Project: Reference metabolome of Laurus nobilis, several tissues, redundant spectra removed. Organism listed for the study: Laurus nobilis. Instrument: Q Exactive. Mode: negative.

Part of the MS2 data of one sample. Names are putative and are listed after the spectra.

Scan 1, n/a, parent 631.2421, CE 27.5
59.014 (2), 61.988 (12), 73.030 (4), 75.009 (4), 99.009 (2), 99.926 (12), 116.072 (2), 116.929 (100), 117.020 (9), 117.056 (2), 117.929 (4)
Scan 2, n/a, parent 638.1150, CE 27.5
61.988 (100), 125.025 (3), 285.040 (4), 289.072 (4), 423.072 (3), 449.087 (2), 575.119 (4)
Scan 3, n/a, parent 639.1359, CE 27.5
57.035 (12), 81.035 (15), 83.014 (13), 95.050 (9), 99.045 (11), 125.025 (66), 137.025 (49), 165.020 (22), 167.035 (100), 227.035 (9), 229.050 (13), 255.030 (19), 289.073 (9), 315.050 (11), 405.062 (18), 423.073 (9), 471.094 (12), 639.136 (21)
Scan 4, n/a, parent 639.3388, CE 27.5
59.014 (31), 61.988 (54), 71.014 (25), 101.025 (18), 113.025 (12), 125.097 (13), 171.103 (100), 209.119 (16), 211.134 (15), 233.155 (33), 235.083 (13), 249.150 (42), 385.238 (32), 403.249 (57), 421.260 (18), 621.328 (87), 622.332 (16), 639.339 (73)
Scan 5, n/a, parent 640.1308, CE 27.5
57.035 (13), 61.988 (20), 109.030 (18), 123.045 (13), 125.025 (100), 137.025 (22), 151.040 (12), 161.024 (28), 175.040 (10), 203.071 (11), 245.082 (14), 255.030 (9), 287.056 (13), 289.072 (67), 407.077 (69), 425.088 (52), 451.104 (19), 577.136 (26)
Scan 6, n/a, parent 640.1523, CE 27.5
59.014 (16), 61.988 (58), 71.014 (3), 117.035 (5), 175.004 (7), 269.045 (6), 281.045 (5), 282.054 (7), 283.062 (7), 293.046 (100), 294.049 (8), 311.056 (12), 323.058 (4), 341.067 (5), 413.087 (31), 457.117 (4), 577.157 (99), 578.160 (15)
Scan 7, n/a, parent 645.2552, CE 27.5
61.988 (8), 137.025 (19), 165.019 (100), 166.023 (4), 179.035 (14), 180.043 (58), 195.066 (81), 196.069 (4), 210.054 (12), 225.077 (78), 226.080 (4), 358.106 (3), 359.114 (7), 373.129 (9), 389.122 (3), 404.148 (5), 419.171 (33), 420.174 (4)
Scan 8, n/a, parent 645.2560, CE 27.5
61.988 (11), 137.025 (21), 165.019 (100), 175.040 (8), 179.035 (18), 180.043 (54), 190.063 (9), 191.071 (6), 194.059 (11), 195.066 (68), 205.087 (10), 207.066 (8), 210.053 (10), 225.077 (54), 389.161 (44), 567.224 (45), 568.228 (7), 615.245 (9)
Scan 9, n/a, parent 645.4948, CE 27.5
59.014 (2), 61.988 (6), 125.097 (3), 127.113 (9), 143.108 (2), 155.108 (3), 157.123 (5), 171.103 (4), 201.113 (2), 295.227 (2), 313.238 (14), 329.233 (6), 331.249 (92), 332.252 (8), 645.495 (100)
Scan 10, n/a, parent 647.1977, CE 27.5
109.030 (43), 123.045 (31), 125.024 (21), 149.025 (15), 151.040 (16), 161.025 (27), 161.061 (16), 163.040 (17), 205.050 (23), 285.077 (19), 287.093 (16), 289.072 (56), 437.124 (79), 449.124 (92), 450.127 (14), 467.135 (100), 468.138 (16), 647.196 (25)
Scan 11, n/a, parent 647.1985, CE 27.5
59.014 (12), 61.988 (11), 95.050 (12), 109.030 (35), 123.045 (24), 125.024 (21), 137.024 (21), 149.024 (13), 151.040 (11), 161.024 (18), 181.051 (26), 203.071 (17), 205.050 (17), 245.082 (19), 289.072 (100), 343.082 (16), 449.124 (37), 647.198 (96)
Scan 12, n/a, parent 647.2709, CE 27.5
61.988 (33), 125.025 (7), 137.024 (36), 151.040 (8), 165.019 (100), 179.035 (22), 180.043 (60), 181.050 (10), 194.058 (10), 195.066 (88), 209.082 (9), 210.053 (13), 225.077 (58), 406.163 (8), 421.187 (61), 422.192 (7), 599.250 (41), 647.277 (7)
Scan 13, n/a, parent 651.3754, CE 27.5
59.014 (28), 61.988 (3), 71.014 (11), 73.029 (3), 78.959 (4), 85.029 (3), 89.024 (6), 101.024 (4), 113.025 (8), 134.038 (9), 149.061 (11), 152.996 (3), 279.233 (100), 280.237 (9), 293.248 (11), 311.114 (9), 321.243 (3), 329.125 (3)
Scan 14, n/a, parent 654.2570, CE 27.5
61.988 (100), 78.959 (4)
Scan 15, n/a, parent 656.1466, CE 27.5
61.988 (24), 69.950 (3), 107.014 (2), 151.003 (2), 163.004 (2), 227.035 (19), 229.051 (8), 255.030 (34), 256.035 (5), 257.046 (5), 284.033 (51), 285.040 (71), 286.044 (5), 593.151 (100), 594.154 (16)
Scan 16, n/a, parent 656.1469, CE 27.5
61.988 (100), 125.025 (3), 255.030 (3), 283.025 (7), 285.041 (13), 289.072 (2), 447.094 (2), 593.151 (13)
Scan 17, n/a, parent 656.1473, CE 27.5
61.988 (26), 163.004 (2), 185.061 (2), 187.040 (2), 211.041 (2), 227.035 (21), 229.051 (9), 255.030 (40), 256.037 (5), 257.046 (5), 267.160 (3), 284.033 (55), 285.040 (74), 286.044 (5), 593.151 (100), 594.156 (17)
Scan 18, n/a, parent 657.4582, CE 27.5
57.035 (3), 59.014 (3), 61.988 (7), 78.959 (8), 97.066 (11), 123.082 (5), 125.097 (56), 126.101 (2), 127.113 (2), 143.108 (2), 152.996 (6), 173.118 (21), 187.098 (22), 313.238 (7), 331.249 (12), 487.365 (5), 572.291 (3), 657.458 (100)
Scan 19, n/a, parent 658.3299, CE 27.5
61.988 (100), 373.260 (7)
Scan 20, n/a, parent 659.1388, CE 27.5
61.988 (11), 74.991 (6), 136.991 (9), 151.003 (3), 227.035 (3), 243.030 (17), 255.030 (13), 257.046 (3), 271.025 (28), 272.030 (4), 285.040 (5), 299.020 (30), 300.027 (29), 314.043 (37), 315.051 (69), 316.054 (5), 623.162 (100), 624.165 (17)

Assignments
1 (631.2421): Not annotated.
2 (638.1150): Unassigned.
3 (639.1359): C31H27O15-; most likely C31H28O15 as [M-H]-. No structure assigned.
Peak formulas, by exact mass: 57.035 = C3H5O-; 81.035 = C5H5O-; 83.014 = C4H3O2-; 95.050 = C6H7O-; 99.045 = C5H7O2-; 125.025 = C6H5O3-; 137.025 = C7H5O3-; 165.020 = C8H5O4-; 167.035 = C8H7O4-; 227.035 = C13H7O4-; 229.050 = C13H9O4-; 289.073 = C15H13O6-; 405.062 = C22H13O8-; 423.073 = C22H15O9-; 471.094 = C23H19O11-; 639.136 = C31H27O15- (precursor)
4 (639.3388): Tentative composition C33H51O12-.
Peak formulas, by exact mass: 59.014 = C2H3O2-; 71.014 = C3H3O2-; 101.025 = C4H5O3-; 113.025 = C5H5O3-; 125.097 = C8H13O-; 171.103 = C9H15O3-; 209.119 = C12H17O3-; 211.134 = C12H19O3-; 233.155 = C15H21O2-; 235.083 = C9H15O7-; 249.150 = C15H21O3-; 385.238 = C24H33O4-; 403.249 = C24H35O5-; 421.260 = C24H37O6-; 621.328 = C33H49O11- (H2O lost); 639.339 = C33H51O12- (precursor)
5 (640.1308): Tentative composition C30H26NO15-.
Peak formulas, by exact mass: 57.035 = C3H5O-; 109.030 = C6H5O2-; 123.045 = C7H7O2-; 125.025 = C6H5O3-; 137.025 = C7H5O3-; 151.040 = C8H7O3-; 161.024 = C9H5O3-; 175.040 = C10H7O3-; 203.071 = C12H11O3-; 245.082 = C14H13O4-; 287.056 = C15H11O6-; 289.072 = C15H13O6-; 407.077 = C22H15O8-; 425.088 = C22H17O9-; 451.104 = C24H19O9-
6 (640.1523): No confident match or formula.
7 (645.2552): Ion formula C33H41O13-; adduct and structure open.
Peak formulas, by exact mass: 137.025 = C7H5O3-; 165.019 = C8H5O4-; 179.035 = C9H7O4-; 180.043 = C9H8O4-•; 195.066 = C10H11O4-; 210.054 = C10H10O5-•; 225.077 = C11H13O5-; 359.114 = C19H19O7-; 373.129 = C20H21O7-; 419.171 = C22H27O8-
8 (645.2560): Ion formula C33H41O13-; adduct and structure open.
Peak formulas, by exact mass: 137.025 = C7H5O3-; 165.019 = C8H5O4-; 175.040 = C10H7O3-; 179.035 = C9H7O4-; 180.043 = C9H8O4-•; 191.071 = C11H11O3-; 194.059 = C10H10O4-•; 195.066 = C10H11O4-; 205.087 = C12H13O3-; 207.066 = C11H11O4-; 225.077 = C11H13O5-; 389.161 = C21H25O7-; 567.224 = C31H35O10- (C2H6O3 lost); 615.245 = C32H39O12- (CH2O lost)
9 (645.4948): C36H69O9-; most likely C36H70O9 as [M-H]-. No structure assigned.
Candidates for C36H70O9 [M-H]-, with the chance of each: O=C(O)CCCCCCCC(O)C(O)CCCCCCCCOC(=O)CCCCCCCC(O)C(O)CCCCCCCCO, p=0.12; O=C(O)CCCCCCCC(OC(=O)CCCCCCCC(O)C(O)CCCCCCCCO)C(O)CCCCCCCCO (in silico), p=0.03; other, p=0.85
Peak formulas, by exact mass: 127.113 = C8H15O-; 157.123 = C9H17O2-; 171.103 = C9H15O3-; 313.238 = C18H33O4-; 329.233 = C18H33O5-; 331.249 = C18H35O5-; 645.495 = C36H69O9- (precursor)
10 (647.1977): C31H35O15-; most likely C31H36O15 as [M-H]-. No structure assigned.
Peak formulas, by exact mass: 109.030 = C6H5O2-; 123.045 = C7H7O2-; 125.024 = C6H5O3-; 149.025 = C8H5O3-; 151.040 = C8H7O3-; 161.025 = C9H5O3-; 161.061 = C10H9O2-; 163.040 = C9H7O3-; 205.050 = C11H9O4-; 285.077 = C16H13O5-; 287.093 = C16H15O5-; 289.072 = C15H13O6-; 437.124 = C24H21O8-; 449.124 = C25H21O8-; 467.135 = C25H23O9-; 647.196 = C31H35O15- (precursor)
11 (647.1985): Ion formula C31H35O15-; adduct and structure open.
Peak formulas, by exact mass: 59.014 = C2H3O2-; 95.050 = C6H7O-; 109.030 = C6H5O2-; 123.045 = C7H7O2-; 125.024 = C6H5O3-; 137.024 = C7H5O3-; 149.024 = C8H5O3-; 151.040 = C8H7O3-; 161.024 = C9H5O3-; 181.051 = C9H9O4-; 203.071 = C12H11O3-; 205.050 = C11H9O4-; 245.082 = C14H13O4-; 289.072 = C15H13O6-; 343.082 = C18H15O7-; 647.198 = C31H35O15- (precursor)
12 (647.2709): Ion formula C33H43O13-; adduct and structure open.
Peak formulas, by exact mass: 125.025 = C6H5O3-; 137.024 = C7H5O3-; 151.040 = C8H7O3-; 165.019 = C8H5O4-; 179.035 = C9H7O4-; 180.043 = C9H8O4-•; 194.058 = C10H10O4-•; 195.066 = C10H11O4-; 209.082 = C11H13O4-; 210.053 = C10H10O5-•; 225.077 = C11H13O5-; 421.187 = C22H29O8-; 599.250 = C32H39O11- (CH4O2 lost); 647.277 = C33H43O13- (precursor)
13 (651.3754): Ion formula C35H55O11-; adduct and structure open.
Peak formulas, by exact mass: 59.014 = C2H3O2-; 71.014 = C3H3O2-; 89.024 = C3H5O3-; 101.024 = C4H5O3-; 113.025 = C5H5O3-; 149.061 = C9H9O2-; 279.233 = C18H31O2-; 293.248 = C19H33O2-; 311.114 = C15H19O7-
14 (654.2570): No confident match or formula.
15 (656.1466): No confident match or formula.
16 (656.1469): Level 4: C27H30NO18-.
Peak formulas, by exact mass: 285.041 = C15H9O6-
17 (656.1473): Unknown.
18 (657.4582): Ion formula C36H65O10-; adduct and structure open.
Peak formulas, by exact mass: 57.035 = C3H5O-; 59.014 = C2H3O2-; 97.066 = C6H9O-; 123.082 = C8H11O-; 125.097 = C8H13O-; 127.113 = C8H15O-; 173.118 = C9H17O3-; 187.098 = C9H15O4-; 313.238 = C18H33O4-; 487.365 = C27H51O7-; 657.458 = C36H65O10- (precursor)
19 (658.3299): No confident match or formula.
20 (659.1388): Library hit: isorhamnetin-3-O-rutinoside; C28H32O16; [M+Cl]-; COc1cc(-c2oc3cc(O)cc(O)c3c(=O)c2OC2OC(COC3OC(C)C(O)C(O)C3O)C(O)C(O)C2O)ccc1O. Regioisomers cannot be ruled out by MS2. (Phenylpropanoids and polyketides > Flavonoids).
Peak formulas, by exact mass: 243.030 = C13H7O5-; 257.046 = C14H9O5-; 285.040 = C15H9O6-; 300.027 = C15H8O7-•; 314.043 = C16H10O7-•; 315.051 = C16H11O7-; 623.162 = C28H31O16- (HCl lost)
